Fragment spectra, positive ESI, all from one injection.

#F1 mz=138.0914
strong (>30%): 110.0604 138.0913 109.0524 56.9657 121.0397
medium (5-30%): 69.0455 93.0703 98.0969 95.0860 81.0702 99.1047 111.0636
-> C8H12NO+; most likely C8H11NO as [M+H]+. No structure assigned. Estimated probability 0.95. It comes off at 622 s.
Peaks: 81.0702 C6H9+ (loss of C2H3NO); 93.0703 C7H9+ (loss of CH3NO); 95.0860 C7H11+ (loss of HNCO); 109.0524 C6H7NO+•; 110.0604 C6H8NO+ (loss of C2H4); 138.0913 C8H12NO+ (precursor)
Possible structures for C8H11NO [M+H]+ (probability): 4-(ethylamino)phenol, CCNc1ccc(O)cc1 0.15; other 0.85

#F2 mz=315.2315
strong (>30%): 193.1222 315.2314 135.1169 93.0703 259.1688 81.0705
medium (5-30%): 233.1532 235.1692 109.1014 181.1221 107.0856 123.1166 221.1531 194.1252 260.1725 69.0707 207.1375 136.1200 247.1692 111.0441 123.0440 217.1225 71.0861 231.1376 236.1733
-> C21H31O2+; most likely C21H30O2 as [M+H]+. No structure assigned. Estimated probability 0.95. It comes off at 618 s.
Peaks: 69.0707 C5H9+; 71.0861 C5H11+; 81.0705 C6H9+; 93.0703 C7H9+; 107.0856 C8H11+; 109.1014 C8H13+; 111.0441 C6H7O2+; 123.0440 C7H7O2+; 123.1166 C9H15+; 135.1169 C10H15+; 181.1221 C11H17O2+; 193.1222 C12H17O2+; 207.1375 C13H19O2+; 217.1225 C14H17O2+ (loss of C7H14); 221.1531 C14H21O2+ (loss of C7H10); 231.1376 C15H19O2+ (loss of C6H12); 233.1532 C15H21O2+ (loss of C6H10); 235.1692 C15H23O2+ (loss of C6H8); 247.1692 C16H23O2+ (loss of C5H8); 259.1688 C17H23O2+ (loss of C4H8); 315.2314 C21H31O2+ (precursor)
Possible structures for C21H30O2 [M+H]+ (probability): delta9-Tetrahydrocannabinol, CCCCCc1cc(O)c2c(c1)OC(C)(C)C1CCC(C)=CC21 0.21; Cannabidiol, C=C(C)C1CCC(C)=CC1c1c(O)cc(CCCCC)cc1O 0.19; Isotetrahydrocannabinol, C=C(C)C1CCC2(C)CC1c1c(O)cc(CCCCC)cc1O2 0.04; C=C(C)C1CCC=C(C)C1c1c(O)cc(CCCCC)cc1O 0.04; CC=CC1CCC(C)=CC1c1c(O)cc(CCCCC)cc1O 0.04; other 0.48

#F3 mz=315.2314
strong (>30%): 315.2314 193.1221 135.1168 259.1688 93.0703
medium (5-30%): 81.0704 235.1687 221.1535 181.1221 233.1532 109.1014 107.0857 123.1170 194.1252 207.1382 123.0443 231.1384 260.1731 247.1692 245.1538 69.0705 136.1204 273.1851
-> C21H31O2+; most likely C21H30O2 as [M+H]+. No structure assigned. Estimated probability 0.95. It comes off at 614 s.
Peaks: 69.0705 C5H9+; 81.0704 C6H9+; 93.0703 C7H9+; 107.0857 C8H11+; 109.1014 C8H13+; 123.0443 C7H7O2+; 123.1170 C9H15+; 135.1168 C10H15+; 181.1221 C11H17O2+; 193.1221 C12H17O2+; 207.1382 C13H19O2+; 221.1535 C14H21O2+ (loss of C7H10); 231.1384 C15H19O2+ (loss of C6H12); 233.1532 C15H21O2+ (loss of C6H10); 235.1687 C15H23O2+ (loss of C6H8); 245.1538 C16H21O2+ (loss of C5H10); 247.1692 C16H23O2+ (loss of C5H8); 259.1688 C17H23O2+ (loss of C4H8); 273.1851 C18H25O2+ (loss of C3H6); 315.2314 C21H31O2+ (precursor)
Possible structures for C21H30O2 [M+H]+ (probability): delta9-Tetrahydrocannabinol, CCCCCc1cc(O)c2c(c1)OC(C)(C)C1CCC(C)=CC21 0.21; Cannabidiol, C=C(C)C1CCC(C)=CC1c1c(O)cc(CCCCC)cc1O 0.19; Isotetrahydrocannabinol, C=C(C)C1CCC2(C)CC1c1c(O)cc(CCCCC)cc1O2 0.04; C=C(C)C1CCC=C(C)C1c1c(O)cc(CCCCC)cc1O 0.04; CC=CC1CCC(C)=CC1c1c(O)cc(CCCCC)cc1O 0.04; other 0.48

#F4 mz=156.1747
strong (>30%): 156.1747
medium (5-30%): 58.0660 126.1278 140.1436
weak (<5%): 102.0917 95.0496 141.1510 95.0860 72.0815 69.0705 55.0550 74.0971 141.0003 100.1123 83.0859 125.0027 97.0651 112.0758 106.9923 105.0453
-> Ion formula C10H22N+; adduct and structure open. Estimated probability 1.00. It comes off at 614 s.
Peaks: 55.0550 C4H7+; 58.0660 C3H8N+ (loss of C7H14); 69.0705 C5H9+ (loss of C5H13N); 72.0815 C4H10N+ (loss of C6H12); 74.0971 C4H12N+ (loss of C6H10); 83.0859 C6H11+ (loss of C4H11N); 100.1123 C6H14N+ (loss of C4H8); 126.1278 C8H16N+ (loss of C2H6); 140.1436 C9H18N+ (loss of CH4); 156.1747 C10H22N+ (precursor)
Possible structures for C10H22N [M]+ (probability): 1,1,4,4-tetramethylazepan-1-ium, CC1(C)CCC[N+](C)(C)CC1 0.10; 1,1,2,2,3,3-hexamethylpyrrolidin-1-ium, CC1(C)CC[N+](C)(C)C1(C)C 0.04; other 0.86

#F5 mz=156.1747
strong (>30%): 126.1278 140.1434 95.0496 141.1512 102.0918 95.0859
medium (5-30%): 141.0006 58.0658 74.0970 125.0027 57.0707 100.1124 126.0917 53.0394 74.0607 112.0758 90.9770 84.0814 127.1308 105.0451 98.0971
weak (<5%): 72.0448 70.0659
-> Ion formula C10H22N+; adduct and structure open. Estimated probability 0.98. It comes off at 608 s.
Peaks: 53.0394 C4H5+; 57.0707 C4H9+ (loss of C6H13N); 58.0658 C3H8N+ (loss of C7H14); 70.0659 C4H8N+ (loss of C6H14); 74.0970 C4H12N+ (loss of C6H10); 84.0814 C5H10N+ (loss of C5H12); 98.0971 C6H12N+ (loss of C4H10); 100.1124 C6H14N+ (loss of C4H8); 126.1278 C8H16N+ (loss of C2H6); 140.1434 C9H18N+ (loss of CH4)

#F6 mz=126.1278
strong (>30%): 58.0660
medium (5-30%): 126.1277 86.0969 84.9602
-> Ion formula C8H16N+; adduct and structure open. May be an in-source fragment. Estimated probability 0.98. It comes off at 611 s.
Peaks: 58.0660 C3H8N+ (loss of C5H8); 86.0969 C5H12N+ (loss of C3H4); 126.1277 C8H16N+ (precursor)

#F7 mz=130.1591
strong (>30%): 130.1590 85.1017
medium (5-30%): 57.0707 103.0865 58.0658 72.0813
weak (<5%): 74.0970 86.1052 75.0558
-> Ion formula C8H20N+; adduct and structure open. Class: Organonitrogen compounds. Estimated probability 0.97. It comes off at 615 s.
Peaks: 57.0707 C4H9+ (loss of C4H11N); 58.0658 C3H8N+ (loss of C5H12); 72.0813 C4H10N+ (loss of C4H10); 74.0970 C4H12N+ (loss of C4H8); 85.1017 C6H13+ (loss of C2H7N); 130.1590 C8H20N+ (precursor)

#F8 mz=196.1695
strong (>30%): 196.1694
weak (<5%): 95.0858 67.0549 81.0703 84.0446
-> Ion formula C12H22NO+; adduct and structure open. Estimated probability 1.00. It comes off at 608 s.
Peaks: 67.0549 C5H7+; 81.0703 C6H9+; 84.0446 C4H6NO+; 95.0858 C7H11+; 196.1694 C12H22NO+ (precursor)
Possible structures for C12H21NO [M+H]+ (probability): N-prop-2-ynylnonanamide, C#CCNC(=O)CCCCCCCC 0.07; CCCCCC=CCC1CCC(=O)N1 (in silico) 0.05; other 0.88

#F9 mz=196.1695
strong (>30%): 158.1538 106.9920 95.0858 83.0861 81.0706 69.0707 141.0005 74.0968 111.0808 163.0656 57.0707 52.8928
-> Ion formula C12H22NO+; adduct and structure open. Estimated probability 0.99. It comes off at 617 s.
Peaks: 57.0707 C4H9+; 69.0707 C5H9+; 74.0968 C4H12N+; 81.0706 C6H9+; 83.0861 C6H11+; 95.0858 C7H11+; 111.0808 C7H11O+ (loss of C5H11N); 158.1538 C9H20NO+ (loss of C3H2)

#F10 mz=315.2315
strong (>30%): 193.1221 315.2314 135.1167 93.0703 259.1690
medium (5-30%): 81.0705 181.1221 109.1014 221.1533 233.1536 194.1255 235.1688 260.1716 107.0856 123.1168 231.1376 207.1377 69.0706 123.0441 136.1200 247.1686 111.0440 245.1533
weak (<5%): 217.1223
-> C21H31O2+; most likely C21H30O2 as [M+H]+. No structure assigned. Estimated probability 0.95. It comes off at 609 s.
Peaks: 69.0706 C5H9+; 81.0705 C6H9+; 93.0703 C7H9+; 107.0856 C8H11+; 109.1014 C8H13+; 111.0440 C6H7O2+; 123.0441 C7H7O2+; 123.1168 C9H15+; 135.1167 C10H15+; 181.1221 C11H17O2+; 193.1221 C12H17O2+; 207.1377 C13H19O2+; 217.1223 C14H17O2+ (loss of C7H14); 221.1533 C14H21O2+ (loss of C7H10); 231.1376 C15H19O2+ (loss of C6H12); 233.1536 C15H21O2+ (loss of C6H10); 235.1688 C15H23O2+ (loss of C6H8); 245.1533 C16H21O2+ (loss of C5H10); 247.1686 C16H23O2+ (loss of C5H8); 259.1690 C17H23O2+ (loss of C4H8); 315.2314 C21H31O2+ (precursor)
Possible structures for C21H30O2 [M+H]+ (probability): delta9-Tetrahydrocannabinol, CCCCCc1cc(O)c2c(c1)OC(C)(C)C1CCC(C)=CC21 0.21; Cannabidiol, C=C(C)C1CCC(C)=CC1c1c(O)cc(CCCCC)cc1O 0.19; Isotetrahydrocannabinol, C=C(C)C1CCC2(C)CC1c1c(O)cc(CCCCC)cc1O2 0.04; C=C(C)C1CCC=C(C)C1c1c(O)cc(CCCCC)cc1O 0.04; CC=CC1CCC(C)=CC1c1c(O)cc(CCCCC)cc1O 0.04; other 0.48

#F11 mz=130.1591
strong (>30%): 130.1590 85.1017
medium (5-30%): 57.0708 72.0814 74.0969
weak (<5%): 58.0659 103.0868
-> Ion formula C8H20N+; adduct and structure open. Class: Organonitrogen compounds. Estimated probability 0.97. It comes off at 622 s.
Peaks: 57.0708 C4H9+ (loss of C4H11N); 58.0659 C3H8N+ (loss of C5H12); 72.0814 C4H10N+ (loss of C4H10); 74.0969 C4H12N+ (loss of C4H8); 85.1017 C6H13+ (loss of C2H7N); 130.1590 C8H20N+ (precursor)

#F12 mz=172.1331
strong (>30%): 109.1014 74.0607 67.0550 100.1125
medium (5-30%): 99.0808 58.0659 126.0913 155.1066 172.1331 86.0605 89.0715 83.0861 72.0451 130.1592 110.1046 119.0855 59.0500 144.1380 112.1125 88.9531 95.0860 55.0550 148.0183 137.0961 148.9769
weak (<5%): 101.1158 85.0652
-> Ion formula C9H18NO2+; adduct and structure open. Estimated probability 1.00. It comes off at 615 s.
Peaks: 55.0550 C4H7+; 59.0500 C3H7O+; 67.0550 C5H7+; 83.0861 C6H11+ (loss of C3H7NO2); 85.0652 C5H9O+ (loss of C4H9NO); 95.0860 C7H11+ (loss of C2H7NO2); 99.0808 C6H11O+ (loss of C3H7NO); 109.1014 C8H13+ (loss of CH5NO2); 119.0855 C9H11+ (loss of 2 H2O + NH3); 137.0961 C9H13O+ (loss of H2O + NH3); 155.1066 C9H15O2+ (loss of NH3); 172.1331 C9H18NO2+ (precursor)

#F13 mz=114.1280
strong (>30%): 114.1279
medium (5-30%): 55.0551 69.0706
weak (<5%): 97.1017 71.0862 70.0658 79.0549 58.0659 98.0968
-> C7H16N+; most likely C7H15N as [M+H]+. No structure assigned. Estimated probability 0.99. It comes off at 609 s.
Peaks: 55.0551 C4H7+ (loss of C3H9N); 58.0659 C3H8N+ (loss of C4H8); 69.0706 C5H9+ (loss of C2H7N); 70.0658 C4H8N+ (loss of C3H8); 71.0862 C5H11+ (loss of C2H5N); 97.1017 C7H13+ (loss of NH3); 98.0968 C6H12N+ (loss of CH4); 114.1279 C7H16N+ (precursor)
Possible structures for C7H15N [M+H]+ (probability): Azocane, C1CCCNCCC1 0.10; 2,6-Dimethylpiperidine, CC1CCCC(C)N1 0.04; hept-6-en-1-amine, C=CCCCCCN 0.03; N-ethenyl-3-methylbutan-1-amine, C=CNCCC(C)C 0.03; other 0.80

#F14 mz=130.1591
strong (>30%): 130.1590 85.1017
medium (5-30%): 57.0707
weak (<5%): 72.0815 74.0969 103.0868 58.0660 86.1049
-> Ion formula C8H20N+; adduct and structure open. Estimated probability 0.97. It comes off at 613 s.
Peaks: 57.0707 C4H9+ (loss of C4H11N); 58.0660 C3H8N+ (loss of C5H12); 72.0815 C4H10N+ (loss of C4H10); 74.0969 C4H12N+ (loss of C4H8); 85.1017 C6H13+ (loss of C2H7N); 130.1590 C8H20N+ (precursor)

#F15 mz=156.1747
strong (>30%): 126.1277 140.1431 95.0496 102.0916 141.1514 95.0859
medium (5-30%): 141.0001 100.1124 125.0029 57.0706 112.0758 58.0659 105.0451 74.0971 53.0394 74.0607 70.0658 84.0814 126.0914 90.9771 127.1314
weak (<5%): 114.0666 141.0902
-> Ion formula C10H22N+; adduct and structure open. Estimated probability 0.98. It comes off at 618 s.
Peaks: 53.0394 C4H5+; 57.0706 C4H9+ (loss of C6H13N); 58.0659 C3H8N+ (loss of C7H14); 70.0658 C4H8N+ (loss of C6H14); 74.0971 C4H12N+ (loss of C6H10); 84.0814 C5H10N+ (loss of C5H12); 100.1124 C6H14N+ (loss of C4H8); 126.1277 C8H16N+ (loss of C2H6); 140.1431 C9H18N+ (loss of CH4)

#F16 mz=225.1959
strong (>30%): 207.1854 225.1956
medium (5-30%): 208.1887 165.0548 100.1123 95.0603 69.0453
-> C13H25N2O+; most likely C13H24N2O as [M+H]+. No structure assigned. Estimated probability 0.96. It comes off at 614 s.
Peaks: 69.0453 C3H5N2+; 95.0603 C5H7N2+; 100.1123 C6H14N+; 207.1854 C13H23N2+ (loss of H2O); 225.1956 C13H25N2O+ (precursor)
Possible structures for C13H24N2O [M+H]+ (probability): 1-(1H-imidazol-2-yl)decan-1-ol, CCCCCCCCCC(O)c1ncc[nH]1 0.36; 1-(1H-imidazol-2-yl)decan-2-ol, CCCCCCCCC(O)Cc1ncc[nH]1 0.12; CCCCCCCCCC(O)c1cnc[nH]1 (in silico) 0.04; other 0.48

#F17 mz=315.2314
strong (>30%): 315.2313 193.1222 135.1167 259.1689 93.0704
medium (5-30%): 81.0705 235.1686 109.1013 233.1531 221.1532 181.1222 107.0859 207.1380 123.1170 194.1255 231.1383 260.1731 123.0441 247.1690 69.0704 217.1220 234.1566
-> C21H31O2+; most likely C21H30O2 as [M+H]+. No structure assigned. Estimated probability 0.95. It comes off at 623 s.
Peaks: 69.0704 C5H9+; 81.0705 C6H9+; 93.0704 C7H9+; 107.0859 C8H11+; 109.1013 C8H13+; 123.0441 C7H7O2+; 123.1170 C9H15+; 135.1167 C10H15+; 181.1222 C11H17O2+; 193.1222 C12H17O2+; 207.1380 C13H19O2+; 217.1220 C14H17O2+ (loss of C7H14); 221.1532 C14H21O2+ (loss of C7H10); 231.1383 C15H19O2+ (loss of C6H12); 233.1531 C15H21O2+ (loss of C6H10); 235.1686 C15H23O2+ (loss of C6H8); 247.1690 C16H23O2+ (loss of C5H8); 259.1689 C17H23O2+ (loss of C4H8); 315.2313 C21H31O2+ (precursor)
Possible structures for C21H30O2 [M+H]+ (probability): delta9-Tetrahydrocannabinol, CCCCCc1cc(O)c2c(c1)OC(C)(C)C1CCC(C)=CC21 0.21; Cannabidiol, C=C(C)C1CCC(C)=CC1c1c(O)cc(CCCCC)cc1O 0.19; Isotetrahydrocannabinol, C=C(C)C1CCC2(C)CC1c1c(O)cc(CCCCC)cc1O2 0.04; C=C(C)C1CCC=C(C)C1c1c(O)cc(CCCCC)cc1O 0.04; CC=CC1CCC(C)=CC1c1c(O)cc(CCCCC)cc1O 0.04; other 0.48

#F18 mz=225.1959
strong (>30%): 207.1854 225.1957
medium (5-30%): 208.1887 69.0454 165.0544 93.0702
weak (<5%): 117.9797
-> C13H25N2O+; most likely C13H24N2O as [M+H]+. No structure assigned. Estimated probability 0.96. It comes off at 624 s.
Peaks: 69.0454 C3H5N2+; 93.0702 C7H9+; 207.1854 C13H23N2+ (loss of H2O); 225.1957 C13H25N2O+ (precursor)
Possible structures for C13H24N2O [M+H]+ (probability): 1-(1H-imidazol-2-yl)decan-1-ol, CCCCCCCCCC(O)c1ncc[nH]1 0.36; 1-(1H-imidazol-2-yl)decan-2-ol, CCCCCCCCC(O)Cc1ncc[nH]1 0.12; CCCCCCCCCC(O)c1cnc[nH]1 (in silico) 0.04; other 0.48

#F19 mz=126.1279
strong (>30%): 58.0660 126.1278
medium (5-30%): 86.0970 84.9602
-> Ion formula C8H16N+; adduct and structure open. May be an in-source fragment. Estimated probability 0.98. It comes off at 621 s.
Peaks: 58.0660 C3H8N+ (loss of C5H8); 86.0970 C5H12N+ (loss of C3H4); 126.1278 C8H16N+ (precursor)

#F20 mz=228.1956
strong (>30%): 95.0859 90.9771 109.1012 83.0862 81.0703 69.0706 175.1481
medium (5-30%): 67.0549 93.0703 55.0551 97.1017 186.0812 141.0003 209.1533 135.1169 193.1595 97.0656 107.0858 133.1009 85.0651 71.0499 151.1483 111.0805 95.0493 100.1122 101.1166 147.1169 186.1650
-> Ion formula C13H26NO2+; adduct and structure open. Estimated probability 1.00. It comes off at 617 s.
Peaks: 55.0551 C4H7+; 67.0549 C5H7+; 69.0706 C5H9+; 71.0499 C4H7O+; 81.0703 C6H9+; 83.0862 C6H11+; 85.0651 C5H9O+; 93.0703 C7H9+; 95.0493 C6H7O+; 95.0859 C7H11+; 97.0656 C6H9O+; 97.1017 C7H13+; 107.0858 C8H11+; 109.1012 C8H13+; 111.0805 C7H11O+; 133.1009 C10H13+ (loss of C3H13NO2); 135.1169 C10H15+ (loss of C3H11NO2); 147.1169 C11H15+ (loss of C2H11NO2); 151.1483 C11H19+ (loss of C2H7NO2); 175.1481 C13H19+ (loss of 2 H2O + NH3); 193.1595 C13H21O+ (loss of H2O + NH3)

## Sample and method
Source given for the study: Water
Sample: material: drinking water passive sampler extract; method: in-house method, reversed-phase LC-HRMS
Tags: Network
MassIVE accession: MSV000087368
